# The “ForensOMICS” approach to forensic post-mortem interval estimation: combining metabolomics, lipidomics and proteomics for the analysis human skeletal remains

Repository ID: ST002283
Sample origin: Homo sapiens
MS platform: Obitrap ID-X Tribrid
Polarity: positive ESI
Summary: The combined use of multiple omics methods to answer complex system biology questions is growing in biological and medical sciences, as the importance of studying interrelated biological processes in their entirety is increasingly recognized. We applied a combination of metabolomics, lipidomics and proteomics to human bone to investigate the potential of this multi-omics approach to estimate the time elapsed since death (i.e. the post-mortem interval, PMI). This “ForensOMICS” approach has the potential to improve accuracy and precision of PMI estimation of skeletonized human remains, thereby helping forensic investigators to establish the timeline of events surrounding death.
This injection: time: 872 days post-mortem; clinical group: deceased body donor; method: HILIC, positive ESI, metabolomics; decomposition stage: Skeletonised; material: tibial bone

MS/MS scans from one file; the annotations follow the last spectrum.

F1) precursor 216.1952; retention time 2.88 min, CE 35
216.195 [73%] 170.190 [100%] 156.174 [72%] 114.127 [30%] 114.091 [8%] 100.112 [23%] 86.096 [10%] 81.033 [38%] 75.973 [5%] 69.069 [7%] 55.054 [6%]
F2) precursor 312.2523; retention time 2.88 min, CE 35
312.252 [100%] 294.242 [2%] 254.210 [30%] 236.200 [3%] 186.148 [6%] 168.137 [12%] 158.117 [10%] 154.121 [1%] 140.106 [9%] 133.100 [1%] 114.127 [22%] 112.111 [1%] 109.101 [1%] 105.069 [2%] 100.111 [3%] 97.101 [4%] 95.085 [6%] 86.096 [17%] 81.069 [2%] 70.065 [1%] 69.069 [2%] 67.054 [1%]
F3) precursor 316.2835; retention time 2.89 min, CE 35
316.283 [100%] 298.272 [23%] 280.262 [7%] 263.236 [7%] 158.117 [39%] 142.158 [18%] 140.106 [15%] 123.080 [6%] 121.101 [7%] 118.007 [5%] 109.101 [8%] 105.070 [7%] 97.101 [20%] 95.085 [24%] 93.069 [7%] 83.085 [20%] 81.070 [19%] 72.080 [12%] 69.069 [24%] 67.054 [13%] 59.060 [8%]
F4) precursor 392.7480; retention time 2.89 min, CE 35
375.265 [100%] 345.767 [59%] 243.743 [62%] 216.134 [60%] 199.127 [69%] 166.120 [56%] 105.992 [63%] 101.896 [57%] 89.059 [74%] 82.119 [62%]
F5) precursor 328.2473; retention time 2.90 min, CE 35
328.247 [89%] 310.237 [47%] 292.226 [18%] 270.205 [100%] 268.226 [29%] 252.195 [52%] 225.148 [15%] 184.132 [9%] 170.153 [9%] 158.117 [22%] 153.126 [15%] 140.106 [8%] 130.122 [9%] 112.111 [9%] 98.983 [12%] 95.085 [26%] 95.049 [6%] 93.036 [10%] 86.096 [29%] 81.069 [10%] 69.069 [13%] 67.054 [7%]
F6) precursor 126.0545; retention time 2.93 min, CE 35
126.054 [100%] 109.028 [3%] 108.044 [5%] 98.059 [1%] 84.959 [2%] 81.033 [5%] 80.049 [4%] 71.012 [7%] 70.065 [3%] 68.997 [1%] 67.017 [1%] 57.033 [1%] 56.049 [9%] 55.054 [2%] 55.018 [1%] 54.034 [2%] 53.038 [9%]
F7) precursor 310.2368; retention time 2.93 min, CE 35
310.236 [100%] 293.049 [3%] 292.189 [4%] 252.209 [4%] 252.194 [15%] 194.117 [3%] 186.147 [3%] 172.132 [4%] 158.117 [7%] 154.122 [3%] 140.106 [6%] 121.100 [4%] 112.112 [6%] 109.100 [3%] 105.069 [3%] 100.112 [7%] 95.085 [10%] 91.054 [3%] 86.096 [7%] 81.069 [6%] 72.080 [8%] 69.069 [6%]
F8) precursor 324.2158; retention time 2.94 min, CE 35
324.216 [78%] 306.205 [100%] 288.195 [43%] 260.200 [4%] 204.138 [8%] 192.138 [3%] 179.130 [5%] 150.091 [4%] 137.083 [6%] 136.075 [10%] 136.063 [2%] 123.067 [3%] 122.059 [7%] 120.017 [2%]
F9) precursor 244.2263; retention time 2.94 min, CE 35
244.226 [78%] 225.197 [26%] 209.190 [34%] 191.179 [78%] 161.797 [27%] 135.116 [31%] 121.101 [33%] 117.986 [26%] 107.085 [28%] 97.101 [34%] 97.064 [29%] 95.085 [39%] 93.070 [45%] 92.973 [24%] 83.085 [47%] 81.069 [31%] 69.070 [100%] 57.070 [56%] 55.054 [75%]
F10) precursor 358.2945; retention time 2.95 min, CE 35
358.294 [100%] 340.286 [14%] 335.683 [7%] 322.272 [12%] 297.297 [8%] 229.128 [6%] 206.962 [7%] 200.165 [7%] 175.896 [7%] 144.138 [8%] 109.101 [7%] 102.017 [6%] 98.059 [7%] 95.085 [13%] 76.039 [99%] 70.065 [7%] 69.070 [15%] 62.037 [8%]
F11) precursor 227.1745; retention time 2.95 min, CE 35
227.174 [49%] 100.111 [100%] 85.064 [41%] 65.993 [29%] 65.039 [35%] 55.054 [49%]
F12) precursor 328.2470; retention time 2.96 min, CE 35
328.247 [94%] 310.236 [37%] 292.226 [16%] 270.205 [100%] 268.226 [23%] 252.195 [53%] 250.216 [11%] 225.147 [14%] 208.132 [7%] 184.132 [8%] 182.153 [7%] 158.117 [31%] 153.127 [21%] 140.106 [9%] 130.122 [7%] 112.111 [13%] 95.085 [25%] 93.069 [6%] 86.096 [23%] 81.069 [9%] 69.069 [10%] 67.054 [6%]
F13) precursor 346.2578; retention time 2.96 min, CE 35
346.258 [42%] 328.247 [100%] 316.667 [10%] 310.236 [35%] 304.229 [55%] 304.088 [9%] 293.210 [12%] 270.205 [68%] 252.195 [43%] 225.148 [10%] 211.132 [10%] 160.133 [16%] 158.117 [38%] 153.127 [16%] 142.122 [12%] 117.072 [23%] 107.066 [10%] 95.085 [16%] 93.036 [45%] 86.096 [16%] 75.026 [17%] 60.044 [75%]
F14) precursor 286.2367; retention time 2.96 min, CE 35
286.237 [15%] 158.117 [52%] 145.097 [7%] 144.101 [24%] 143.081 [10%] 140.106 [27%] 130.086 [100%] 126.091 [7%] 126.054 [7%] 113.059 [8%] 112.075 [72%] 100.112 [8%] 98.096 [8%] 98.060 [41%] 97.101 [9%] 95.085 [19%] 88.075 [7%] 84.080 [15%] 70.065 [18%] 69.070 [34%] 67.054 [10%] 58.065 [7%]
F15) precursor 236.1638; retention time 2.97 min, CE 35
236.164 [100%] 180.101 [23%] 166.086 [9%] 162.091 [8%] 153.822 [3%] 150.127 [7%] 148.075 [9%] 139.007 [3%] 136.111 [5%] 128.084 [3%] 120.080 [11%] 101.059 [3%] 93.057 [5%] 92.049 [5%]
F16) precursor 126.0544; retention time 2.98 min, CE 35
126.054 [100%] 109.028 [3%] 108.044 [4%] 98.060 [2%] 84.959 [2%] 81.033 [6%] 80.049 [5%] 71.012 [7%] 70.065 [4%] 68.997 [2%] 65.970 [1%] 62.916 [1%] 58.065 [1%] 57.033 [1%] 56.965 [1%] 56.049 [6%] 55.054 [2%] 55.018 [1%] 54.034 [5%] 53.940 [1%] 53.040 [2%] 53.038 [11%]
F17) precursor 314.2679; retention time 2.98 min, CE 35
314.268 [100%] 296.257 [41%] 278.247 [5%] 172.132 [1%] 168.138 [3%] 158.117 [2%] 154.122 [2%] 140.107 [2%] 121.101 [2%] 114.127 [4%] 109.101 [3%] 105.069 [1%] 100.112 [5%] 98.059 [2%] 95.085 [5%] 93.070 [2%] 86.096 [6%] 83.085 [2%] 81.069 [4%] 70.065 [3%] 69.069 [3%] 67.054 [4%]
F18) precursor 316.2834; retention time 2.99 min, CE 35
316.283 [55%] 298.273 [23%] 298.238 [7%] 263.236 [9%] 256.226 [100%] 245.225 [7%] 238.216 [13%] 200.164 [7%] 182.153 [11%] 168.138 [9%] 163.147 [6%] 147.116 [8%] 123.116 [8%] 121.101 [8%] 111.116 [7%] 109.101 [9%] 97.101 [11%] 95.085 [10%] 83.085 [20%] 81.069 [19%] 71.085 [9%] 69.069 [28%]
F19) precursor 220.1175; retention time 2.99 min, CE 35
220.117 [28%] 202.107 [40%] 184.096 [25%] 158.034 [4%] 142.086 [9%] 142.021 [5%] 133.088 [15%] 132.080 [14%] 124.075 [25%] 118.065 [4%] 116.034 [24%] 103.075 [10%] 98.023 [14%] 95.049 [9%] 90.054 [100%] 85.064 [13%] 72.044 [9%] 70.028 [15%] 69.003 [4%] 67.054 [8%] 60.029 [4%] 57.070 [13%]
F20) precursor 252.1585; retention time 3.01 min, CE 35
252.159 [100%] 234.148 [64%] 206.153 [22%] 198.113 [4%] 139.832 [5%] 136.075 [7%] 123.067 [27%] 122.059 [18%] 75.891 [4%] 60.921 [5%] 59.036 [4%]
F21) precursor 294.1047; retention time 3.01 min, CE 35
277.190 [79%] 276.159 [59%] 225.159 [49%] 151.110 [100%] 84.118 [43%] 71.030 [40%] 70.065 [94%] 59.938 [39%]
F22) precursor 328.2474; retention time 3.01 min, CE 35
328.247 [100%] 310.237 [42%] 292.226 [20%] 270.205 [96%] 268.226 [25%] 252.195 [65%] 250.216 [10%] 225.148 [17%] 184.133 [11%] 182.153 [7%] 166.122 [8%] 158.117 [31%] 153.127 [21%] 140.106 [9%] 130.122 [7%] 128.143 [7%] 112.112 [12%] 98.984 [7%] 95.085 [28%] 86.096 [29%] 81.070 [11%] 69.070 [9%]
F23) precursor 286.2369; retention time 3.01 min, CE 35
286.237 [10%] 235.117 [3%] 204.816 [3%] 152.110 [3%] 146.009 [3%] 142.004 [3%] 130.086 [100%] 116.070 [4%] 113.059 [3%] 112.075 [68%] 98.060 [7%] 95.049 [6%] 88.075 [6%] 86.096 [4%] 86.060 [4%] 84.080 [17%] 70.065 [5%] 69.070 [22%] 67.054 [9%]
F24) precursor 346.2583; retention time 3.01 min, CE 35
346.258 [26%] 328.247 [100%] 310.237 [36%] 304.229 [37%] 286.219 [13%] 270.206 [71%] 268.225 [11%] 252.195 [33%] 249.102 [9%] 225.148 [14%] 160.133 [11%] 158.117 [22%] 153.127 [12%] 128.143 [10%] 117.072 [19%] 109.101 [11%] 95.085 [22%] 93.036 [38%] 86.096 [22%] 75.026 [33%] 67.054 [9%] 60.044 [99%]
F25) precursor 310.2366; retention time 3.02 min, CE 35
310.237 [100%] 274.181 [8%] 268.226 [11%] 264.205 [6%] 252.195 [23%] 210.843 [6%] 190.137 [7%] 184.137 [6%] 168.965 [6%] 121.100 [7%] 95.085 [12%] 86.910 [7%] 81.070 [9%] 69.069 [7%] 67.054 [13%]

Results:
F1 (216.1952): Ion C12H26NO2+, likely [M+H]+ of C12H25NO2; structure open.
F2 (312.2523): Ion formula C18H34NO3+; adduct and structure open. Confidence 0.99.
F3 (316.2835): Ion C18H38NO3+, likely [M+H]+ of C18H37NO3; structure open.
F4 (392.7480): No confident match or formula.
F5 (328.2473): Ion formula C18H34NO4+; adduct and structure open. Confidence 0.99.
F6 (126.0545): Ion formula C6H8NO2+; adduct and structure open.
F7 (310.2368): Tentative composition C18H32NO3+.
F8 (324.2158): Ion C18H30NO4+, likely [M+H]+ of C18H29NO4; structure open.
F9 (244.2263): Ion formula C14H30NO2+; adduct and structure open.
F10 (358.2945): Ion formula C20H40NO4+; adduct and structure open. Likely class: Carboxylic acids and derivatives. Confidence 0.94.
F11 (227.1745): Ion formula C12H23N2O2+; adduct and structure open.
Chance of each structure for C12H22N2O2 [M+H]+: 1,8-diazacyclotetradecane-2,7-dione, O=C1CCCCC(=O)NCCCCCCN1, p=0.14 | CCC(CC)C(N)C1C=C(C(=O)O)CC1N, p=0.05 | CC1(CNC(=O)NCC2(C)COC2)CCC1, p=0.03 | not listed, p=0.78
F12 (328.2470): Ion formula C18H34NO4+; adduct and structure open. Confidence 0.99.
F13 (346.2578): Ion C18H36NO5+, likely [M+H]+ of C18H35NO5; structure open.
F14 (286.2367): Tentative composition C16H32NO3+.
F15 (236.1638): Ion formula C14H22NO2+; adduct and structure open. Confidence 1.00.
F16 (126.0544): Ion C6H8NO2+, likely [M+H]+ of C6H7NO2; structure open.
Chance of each structure for C6H7NO2 [M+H]+: 2-methyl-4H-1,4-oxazepin-5-one, CC1=CNC(=O)C=CO1, p=0.06 | Cc1occc(=O)c1N (in silico), p=0.04 | Cc1c(N)occc1=O (in silico), p=0.03 | not listed, p=0.87
F17 (314.2679): Ion formula C18H36NO3+; adduct and structure open.
F18 (316.2834): Ion formula C18H38NO3+; adduct and structure open. Confidence 0.99.
F19 (220.1175): Formula C9H17NO5, ion [M+H]+. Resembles pantothenic acid (CC(C)(CO)C(O)C(=O)NCCC(=O)O) but not peak for peak; possibly an isomer.
F20 (252.1585): Ion C14H22NO3+, likely [M+H]+ of C14H21NO3; structure open.
F21 (294.1047): Unknown.
F22 (328.2474): Ion formula C18H34NO4+; adduct and structure open. Confidence 0.99.
F23 (286.2369): Ion formula C16H32NO3+; adduct and structure open.
F24 (346.2583): Ion C18H36NO5+, likely [M+H]+ of C18H35NO5; structure open.
F25 (310.2366): Ion formula C18H32NO3+; adduct and structure open.
